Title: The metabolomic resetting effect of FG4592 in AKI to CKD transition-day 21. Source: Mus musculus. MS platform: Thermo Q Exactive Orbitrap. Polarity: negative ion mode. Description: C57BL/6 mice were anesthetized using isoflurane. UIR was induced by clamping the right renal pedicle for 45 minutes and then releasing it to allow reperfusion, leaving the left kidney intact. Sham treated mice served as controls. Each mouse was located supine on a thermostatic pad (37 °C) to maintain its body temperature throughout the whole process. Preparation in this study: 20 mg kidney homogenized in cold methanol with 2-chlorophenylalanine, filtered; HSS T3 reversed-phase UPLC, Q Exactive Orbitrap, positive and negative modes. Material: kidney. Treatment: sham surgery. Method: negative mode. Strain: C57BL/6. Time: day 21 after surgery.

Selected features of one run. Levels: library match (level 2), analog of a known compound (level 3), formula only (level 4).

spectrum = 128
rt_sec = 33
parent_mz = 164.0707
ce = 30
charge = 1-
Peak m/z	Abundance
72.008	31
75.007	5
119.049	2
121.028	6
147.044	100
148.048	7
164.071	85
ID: [M-H]- of Phenylalanine (C9H11NO2); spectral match. NC(Cc1ccccc1)C(=O)O.
Fragment ions: 72.008: C2H2NO2-; 119.049: C8H7O-; 121.028: C7H5O2-; 147.044: C9H7O2-; 164.071: C9H10NO2- (precursor)

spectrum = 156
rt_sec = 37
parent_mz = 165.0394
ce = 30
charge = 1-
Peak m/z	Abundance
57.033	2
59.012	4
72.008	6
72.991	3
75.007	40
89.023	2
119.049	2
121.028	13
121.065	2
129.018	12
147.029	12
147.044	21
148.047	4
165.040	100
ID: The ion is C5H9O6-. Likely class: Organooxygen compounds.
Fragment ions: 57.033: C3H5O-; 59.012: C2H3O2-; 72.991: C2HO3-; 75.007: C2H3O3-; 89.023: C3H5O3-; 129.018: C5H5O4-; 147.029: C5H7O5-; 165.040: C5H9O6- (precursor)

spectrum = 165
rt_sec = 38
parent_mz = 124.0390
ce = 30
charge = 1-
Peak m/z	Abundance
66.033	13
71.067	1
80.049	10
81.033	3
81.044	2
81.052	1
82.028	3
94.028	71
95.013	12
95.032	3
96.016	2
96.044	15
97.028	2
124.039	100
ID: Likely formula C6H7NO2 ([M-H]-, ion C6H6NO2-). Likely class: Organooxygen compounds.
Structure candidates for C6H7NO2 [M-H]-, most likely first: 5-(hydroxymethyl)-1H-pyrrole-2-carbaldehyde, O=Cc1ccc(CO)[nH]1: 0.12; 4-(hydroxymethyl)-1H-pyrrole-2-carbaldehyde, O=Cc1cc(CO)c[nH]1: 0.12; 3-(hydroxymethyl)-1H-pyrrole-2-carbaldehyde, O=Cc1[nH]ccc1CO: 0.09; none of these: 0.67
Fragment ions: 66.033: C4H4N-; 80.049: C5H6N-; 81.033: C5H5O-; 94.028: C5H4NO-; 95.013: C5H3O2-; 96.044: C5H6NO-; 124.039: C6H6NO2- (precursor)

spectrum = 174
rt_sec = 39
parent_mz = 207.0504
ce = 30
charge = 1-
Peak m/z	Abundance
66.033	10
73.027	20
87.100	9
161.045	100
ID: The ion is C7H11O7-.
Fragment ions: 73.027: C3H5O2-; 161.045: C6H9O5-

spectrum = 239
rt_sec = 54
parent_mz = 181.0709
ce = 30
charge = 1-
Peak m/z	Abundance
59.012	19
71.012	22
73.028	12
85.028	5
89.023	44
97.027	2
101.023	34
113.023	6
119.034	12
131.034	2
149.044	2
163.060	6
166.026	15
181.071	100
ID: Level 3: C6H14O6 | [M-H]- | Mannitol or isomer | OCC(O)C(O)C(O)C(O)CO.
Fragment ions: 59.012: C2H3O2-; 71.012: C3H3O2-; 73.028: C3H5O2-; 85.028: C4H5O2-; 89.023: C3H5O3-; 97.027: C5H5O2-; 101.023: C4H5O3-; 113.023: C5H5O3-; 119.034: C4H7O4-; 131.034: C5H7O4-; 149.044: C5H9O5-; 163.060: C6H11O5-; 181.071: C6H13O6- (precursor)

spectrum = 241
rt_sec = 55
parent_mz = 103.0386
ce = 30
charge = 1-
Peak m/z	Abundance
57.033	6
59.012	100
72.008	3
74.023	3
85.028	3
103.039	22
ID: The ion is C4H7O3-.
Fragment ions: 57.033: C3H5O-; 59.012: C2H3O2-; 103.039: C4H7O3- (precursor)

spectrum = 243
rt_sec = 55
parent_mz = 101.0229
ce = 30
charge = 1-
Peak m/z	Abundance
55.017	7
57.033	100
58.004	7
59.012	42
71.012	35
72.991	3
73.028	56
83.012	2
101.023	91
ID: Precursor ion composition C4H5O3-; no structure assigned. Co-elutes with 239, which gives this ion as a fragment: possibly formed in the source.
Fragment ions: 55.017: C3H3O-; 57.033: C3H5O-; 59.012: C2H3O2-; 71.012: C3H3O2-; 73.028: C3H5O2-; 101.023: C4H5O3- (precursor)

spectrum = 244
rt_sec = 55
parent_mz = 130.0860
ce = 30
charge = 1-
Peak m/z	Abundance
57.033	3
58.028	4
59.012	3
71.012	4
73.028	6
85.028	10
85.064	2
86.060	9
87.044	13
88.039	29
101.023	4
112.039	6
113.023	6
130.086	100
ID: Likely formula C6H13NO2 ([M-H]-, ion C6H12NO2-).
Structure candidates for C6H13NO2 [M-H]-, most likely first: Leucine, CC(C)CC(N)C(=O)O: 0.23; 2-(propan-2-ylamino)propanoic acid, CC(C)NC(C)C(=O)O: 0.06; Isoleucine, CCC(C)C(N)C(=O)O: 0.04; none of these: 0.67
Fragment ions: 57.033: C3H5O-; 58.028: C2H4NO-; 59.012: C2H3O2-; 71.012: C3H3O2-; 73.028: C3H5O2-; 85.028: C4H5O2-; 85.064: C5H9O-; 86.060: C4H8NO-; 87.044: C4H7O2-; 88.039: C3H6NO2-; 130.086: C6H12NO2- (precursor)

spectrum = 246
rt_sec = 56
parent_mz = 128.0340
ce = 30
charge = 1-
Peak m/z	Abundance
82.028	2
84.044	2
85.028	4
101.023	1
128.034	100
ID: The ion is C5H6NO3-.
Fragment ions: 82.028: C4H4NO-; 84.044: C4H6NO-; 85.028: C4H5O2-; 101.023: C4H5O3-; 128.034: C5H6NO3- (precursor)

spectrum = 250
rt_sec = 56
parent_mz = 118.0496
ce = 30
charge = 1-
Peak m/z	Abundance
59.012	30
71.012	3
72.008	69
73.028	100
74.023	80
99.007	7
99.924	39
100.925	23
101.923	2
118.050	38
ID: Likely formula C4H9NO3 ([M-H]-, ion C4H8NO3-).
Structure candidates for C4H9NO3 [M-H]-, most likely first: threonine, CC(O)C(N)C(=O)O: 0.45; O-methylserine, COCC(N)C(=O)O: 0.15; 1-nitrosobutane-2,3-diol, CC(O)C(O)CN=O: 0.03; none of these: 0.37
Fragment ions: 59.012: C2H3O2-; 72.008: C2H2NO2-; 73.028: C3H5O2-; 74.023: C2H4NO2-; 118.050: C4H8NO3- (precursor)

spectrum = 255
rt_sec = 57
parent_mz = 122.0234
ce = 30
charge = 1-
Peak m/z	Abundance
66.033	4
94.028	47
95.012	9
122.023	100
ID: Likely formula C6H5NO2 ([M-H]-, ion C6H4NO2-).
Fragment ions: 66.033: C4H4N-; 94.028: C5H4NO-; 95.012: C5H3O2-; 122.023: C6H4NO2- (precursor)

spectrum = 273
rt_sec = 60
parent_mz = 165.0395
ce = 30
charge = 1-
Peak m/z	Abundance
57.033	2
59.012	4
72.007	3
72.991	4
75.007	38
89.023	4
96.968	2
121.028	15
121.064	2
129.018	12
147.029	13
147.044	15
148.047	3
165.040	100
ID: The ion is C5H9O6-.
Fragment ions: 57.033: C3H5O-; 59.012: C2H3O2-; 72.991: C2HO3-; 75.007: C2H3O3-; 89.023: C3H5O3-; 129.018: C5H5O4-; 147.029: C5H7O5-; 165.040: C5H9O6- (precursor)

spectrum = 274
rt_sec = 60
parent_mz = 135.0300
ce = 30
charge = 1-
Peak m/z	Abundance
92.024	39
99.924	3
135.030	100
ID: The ion is C5H3N4O-.
Fragment ions: 92.024: C4H2N3-; 135.030: C5H3N4O- (precursor)

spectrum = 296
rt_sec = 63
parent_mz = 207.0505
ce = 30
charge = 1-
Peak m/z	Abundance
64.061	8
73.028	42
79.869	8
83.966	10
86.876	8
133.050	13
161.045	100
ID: The ion is C7H11O7-.
Fragment ions: 73.028: C3H5O2-; 133.050: C5H9O4-; 161.045: C6H9O5-

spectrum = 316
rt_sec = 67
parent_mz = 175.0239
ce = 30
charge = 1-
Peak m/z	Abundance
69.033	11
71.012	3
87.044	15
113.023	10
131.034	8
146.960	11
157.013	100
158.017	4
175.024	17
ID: Neutral formula C6H8O6 ([M-H]-); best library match Tricarballylic acid, SMILES O=C(O)CC(CC(=O)O)C(=O)O.
Fragment ions: 69.033: C4H5O-; 71.012: C3H3O2-; 87.044: C4H7O2-; 113.023: C5H5O3-; 131.034: C5H7O4-; 157.013: C6H5O5-; 175.024: C6H7O6- (precursor)

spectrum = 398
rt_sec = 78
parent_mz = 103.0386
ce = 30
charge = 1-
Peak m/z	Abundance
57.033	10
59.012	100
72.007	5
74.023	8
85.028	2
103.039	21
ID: The ion is C4H7O3-.
Fragment ions: 57.033: C3H5O-; 59.012: C2H3O2-; 103.039: C4H7O3- (precursor)

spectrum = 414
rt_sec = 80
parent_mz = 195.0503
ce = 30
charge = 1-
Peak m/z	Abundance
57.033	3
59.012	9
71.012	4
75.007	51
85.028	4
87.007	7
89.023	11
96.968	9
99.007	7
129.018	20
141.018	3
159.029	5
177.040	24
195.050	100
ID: Level 3: C6H12O7 | [M-H]- | Gluconic acid or isomer | O=C(O)C(O)C(O)C(O)C(O)CO.
Fragment ions: 57.033: C3H5O-; 59.012: C2H3O2-; 71.012: C3H3O2-; 75.007: C2H3O3-; 85.028: C4H5O2-; 87.007: C3H3O3-; 89.023: C3H5O3-; 99.007: C4H3O3-; 129.018: C5H5O4-; 141.018: C6H5O4-; 159.029: C6H7O5-; 177.040: C6H9O6-; 195.050: C6H11O7- (precursor)

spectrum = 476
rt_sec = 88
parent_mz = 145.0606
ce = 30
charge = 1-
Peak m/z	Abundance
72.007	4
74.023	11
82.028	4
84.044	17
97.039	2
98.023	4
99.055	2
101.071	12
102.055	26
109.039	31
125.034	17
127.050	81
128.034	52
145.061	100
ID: C5H10N2O3, seen as [M-H]-. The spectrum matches Glutamine, N=C(O)CCC(N)C(=O)O (MSI level 2). Alternative with the same formula: Ala-gly (CC(N)C(=O)NCC(=O)O).
Fragment ions: 72.007: C2H2NO2-; 74.023: C2H4NO2-; 82.028: C4H4NO-; 84.044: C4H6NO-; 97.039: C4H5N2O-; 98.023: C4H4NO2-; 99.055: C4H7N2O-; 101.071: C4H9N2O-; 102.055: C4H8NO2-; 109.039: C5H5N2O-; 127.050: C5H7N2O2-; 128.034: C5H6NO3-; 145.061: C5H9N2O3- (precursor)

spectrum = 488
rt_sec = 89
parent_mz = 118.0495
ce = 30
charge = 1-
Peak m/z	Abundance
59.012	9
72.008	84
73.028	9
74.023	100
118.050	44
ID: Likely formula C4H9NO3 ([M-H]-, ion C4H8NO3-).
Structure candidates for C4H9NO3 [M-H]-, most likely first: threonine, CC(O)C(N)C(=O)O: 0.25; 2,3-dihydroxybutanamide, CC(O)C(O)C(N)=O: 0.16; O-methylserine, COCC(N)C(=O)O: 0.09; none of these: 0.50
Fragment ions: 59.012: C2H3O2-; 72.008: C2H2NO2-; 73.028: C3H5O2-; 74.023: C2H4NO2-; 118.050: C4H8NO3- (precursor)

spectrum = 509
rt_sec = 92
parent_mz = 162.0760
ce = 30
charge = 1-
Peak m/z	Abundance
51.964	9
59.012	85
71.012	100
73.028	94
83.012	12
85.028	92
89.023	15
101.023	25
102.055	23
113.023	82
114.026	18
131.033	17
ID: The ion is C6H12NO4-.
Fragment ions: 59.012: C2H3O2-; 71.012: C3H3O2-; 73.028: C3H5O2-; 83.012: C4H3O2-; 85.028: C4H5O2-; 89.023: C3H5O3-; 101.023: C4H5O3-; 102.055: C4H8NO2-; 113.023: C5H5O3-; 131.033: C5H7O4-

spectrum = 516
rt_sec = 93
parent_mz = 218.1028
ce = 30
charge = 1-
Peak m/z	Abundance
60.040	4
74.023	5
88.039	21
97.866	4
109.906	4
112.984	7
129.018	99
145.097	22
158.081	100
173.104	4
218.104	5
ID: The ion is C9H16NO5-.
Fragment ions: 74.023: C2H4NO2-; 88.039: C3H6NO2-; 129.018: C5H5O4-; 158.081: C7H12NO3-; 218.104: C9H16NO5- (precursor)

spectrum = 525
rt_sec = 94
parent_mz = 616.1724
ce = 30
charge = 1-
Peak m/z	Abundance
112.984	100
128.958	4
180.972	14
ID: Unassigned.

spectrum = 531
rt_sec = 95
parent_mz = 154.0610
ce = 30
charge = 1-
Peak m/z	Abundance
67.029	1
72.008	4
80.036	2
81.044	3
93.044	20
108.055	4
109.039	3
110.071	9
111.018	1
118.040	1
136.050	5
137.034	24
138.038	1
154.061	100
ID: [M-H]-, C6H9N3O2, c1nc(CC(N)C(=O)O)c[nH]1, histidine [level 2] Regioisomers cannot be ruled out by MS2. Class: Organic acids and derivatives / Carboxylic acids and derivatives.
Fragment ions: 67.029: C3H3N2-; 72.008: C2H2NO2-; 81.044: C4H5N2- (piece *Cc1c[nH]cn1); 93.044: C5H5N2-; 108.055: C5H6N3-; 109.039: C5H5N2O-; 110.071: C5H8N3-; 118.040: C6H4N3-; 136.050: C6H6N3O-; 137.034: C6H5N2O2-; 154.061: C6H8N3O2- (precursor)

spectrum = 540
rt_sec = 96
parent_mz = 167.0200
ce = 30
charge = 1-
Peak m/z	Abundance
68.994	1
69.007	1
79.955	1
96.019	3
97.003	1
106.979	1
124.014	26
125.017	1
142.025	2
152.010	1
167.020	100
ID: Uric acid, C5H4N4O3, [M-H]-, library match (level 2). SMILES O=c1[nH]c(=O)c2[nH]c(=O)[nH]c2[nH]1 Regioisomers cannot be ruled out by MS2.
Fragment ions: 69.007: C2HN2O-; 96.019: C3H2N3O-; 97.003: C3HN2O2-; 124.014: C4H2N3O2-; 167.020: C5H3N4O3- (precursor)

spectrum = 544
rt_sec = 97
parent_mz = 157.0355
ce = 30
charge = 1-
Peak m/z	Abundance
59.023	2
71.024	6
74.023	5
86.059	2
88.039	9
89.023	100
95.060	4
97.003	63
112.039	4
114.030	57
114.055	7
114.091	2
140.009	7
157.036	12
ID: Tentative: Allantoin (C4H6N4O3, [M-H]-), NC(=O)NC1NC(=O)NC1=O, or a close isomer.
Fragment ions: 71.024: C2H3N2O-; 97.003: C3HN2O2-; 114.030: C3H4N3O2-; 140.009: C4H2N3O3-; 157.036: C4H5N4O3- (precursor)

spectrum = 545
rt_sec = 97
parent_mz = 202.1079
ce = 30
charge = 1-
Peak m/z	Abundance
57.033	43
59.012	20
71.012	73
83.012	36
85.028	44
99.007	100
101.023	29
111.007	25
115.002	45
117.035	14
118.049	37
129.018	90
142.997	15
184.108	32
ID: The ion is C9H16NO4-.
Fragment ions: 57.033: C3H5O-; 59.012: C2H3O2-; 71.012: C3H3O2-; 83.012: C4H3O2-; 85.028: C4H5O2-; 99.007: C4H3O3-; 101.023: C4H5O3-; 111.007: C5H3O3-; 115.002: C4H3O4-; 118.049: C4H8NO3-; 129.018: C5H5O4-

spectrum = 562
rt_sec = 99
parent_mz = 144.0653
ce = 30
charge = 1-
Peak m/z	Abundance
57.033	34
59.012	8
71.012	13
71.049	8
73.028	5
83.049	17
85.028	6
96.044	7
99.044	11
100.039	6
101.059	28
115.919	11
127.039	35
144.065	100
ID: Tentative composition C6H10NO3-.
Fragment ions: 57.033: C3H5O-; 59.012: C2H3O2-; 71.012: C3H3O2-; 71.049: C4H7O-; 73.028: C3H5O2-; 83.049: C5H7O-; 85.028: C4H5O2-; 96.044: C5H6NO-; 99.044: C5H7O2-; 100.039: C4H6NO2-; 101.059: C5H9O2-; 127.039: C6H7O3-; 144.065: C6H10NO3- (precursor)

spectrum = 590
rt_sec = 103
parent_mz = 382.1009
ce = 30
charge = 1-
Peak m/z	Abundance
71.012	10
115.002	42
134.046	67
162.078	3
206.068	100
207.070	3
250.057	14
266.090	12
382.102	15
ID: S-N6-succinyladenosine, C14H17N5O8, [M-H]-, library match (level 2). SMILES O=C(O)CC(Nc1ncnc2c1ncn2C1OC(CO)C(O)C1O)C(=O)O Stereochemistry is not determined. Belongs to Purine nucleosides.
Fragment ions: 115.002: C4H3O4- (piece *C(CC(=O)O)C(=O)O); 162.078: C7H8N5-

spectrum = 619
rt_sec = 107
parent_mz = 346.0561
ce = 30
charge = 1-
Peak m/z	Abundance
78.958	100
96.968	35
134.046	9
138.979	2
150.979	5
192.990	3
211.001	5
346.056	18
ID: Level 2: adenosine 5'-monophosphate | C10H14N5O7P | [M-H]- | Nc1ncnc2c1ncn2C1OC(COP(=O)(O)O)C(O)C1O The isomer 3'-AMP (Nc1ncnc2c1ncn2C1OC(CO)C(OP(=O)(O)O)C1O) fits about as well. Belongs to Nucleosides, nucleotides, and analogues / Purine nucleotides.
Fragment ions: 78.958: O3P-; 96.968: H2O4P-; 346.056: C10H13N5O7P- (precursor)

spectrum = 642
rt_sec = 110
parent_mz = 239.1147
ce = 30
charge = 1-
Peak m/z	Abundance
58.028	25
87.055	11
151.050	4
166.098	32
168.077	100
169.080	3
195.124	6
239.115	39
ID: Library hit: Anserine; C10H16N4O3; [M-H]-; Cn1cncc1CC(N=C(O)CCN)C(=O)O. A positional isomer or stereoisomer could give the same spectrum.
Fragment ions: 58.028: C2H4NO-; 87.055: C3H7N2O-; 151.050: C7H7N2O2- (piece *C(Cc1cncn1C)C(=O)O); 166.098: C8H12N3O-; 168.077: C7H10N3O2-; 195.124: C9H15N4O-; 239.115: C10H15N4O3- (precursor)

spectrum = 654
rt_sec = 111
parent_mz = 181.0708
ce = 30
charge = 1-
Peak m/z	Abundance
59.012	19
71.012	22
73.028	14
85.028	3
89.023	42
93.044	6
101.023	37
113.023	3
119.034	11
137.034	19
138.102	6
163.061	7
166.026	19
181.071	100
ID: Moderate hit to Mannitol, OCC(O)C(O)C(O)C(O)CO; C6H14O6 as [M-H]-. The formula is firmer than the structure.
Fragment ions: 59.012: C2H3O2-; 71.012: C3H3O2-; 73.028: C3H5O2-; 85.028: C4H5O2-; 89.023: C3H5O3-; 101.023: C4H5O3-; 113.023: C5H5O3-; 119.034: C4H7O4-; 163.061: C6H11O5-; 181.071: C6H13O6- (precursor)

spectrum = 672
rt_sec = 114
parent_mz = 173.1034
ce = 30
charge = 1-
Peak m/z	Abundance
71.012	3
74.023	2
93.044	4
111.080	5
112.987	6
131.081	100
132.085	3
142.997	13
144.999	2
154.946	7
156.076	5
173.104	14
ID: The ion is C6H13N4O2-.
Fragment ions: 131.081: C5H11N2O2-; 156.076: C6H10N3O2-; 173.104: C6H13N4O2- (precursor)

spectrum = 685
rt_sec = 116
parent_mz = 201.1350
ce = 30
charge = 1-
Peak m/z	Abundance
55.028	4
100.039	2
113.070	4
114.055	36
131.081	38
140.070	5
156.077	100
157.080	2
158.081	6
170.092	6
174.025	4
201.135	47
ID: Likely formula C8H18N4O2 ([M-H]-, ion C8H17N4O2-). Likely class: Carboxylic acids and derivatives.
Structure candidates for C8H18N4O2 [M-H]-, most likely first: N,N-dimethylarginine, [H]N=C(NCCCC(N)C(=O)O)N(C)C: 0.14; none of these: 0.86
Fragment ions: 55.028: C2H3N2-; 113.070: C5H9N2O-; 114.055: C5H8NO2-; 131.081: C5H11N2O2-; 140.070: C7H10NO2-; 156.077: C6H10N3O2-; 170.092: C7H12N3O2-; 201.135: C8H17N4O2- (precursor)
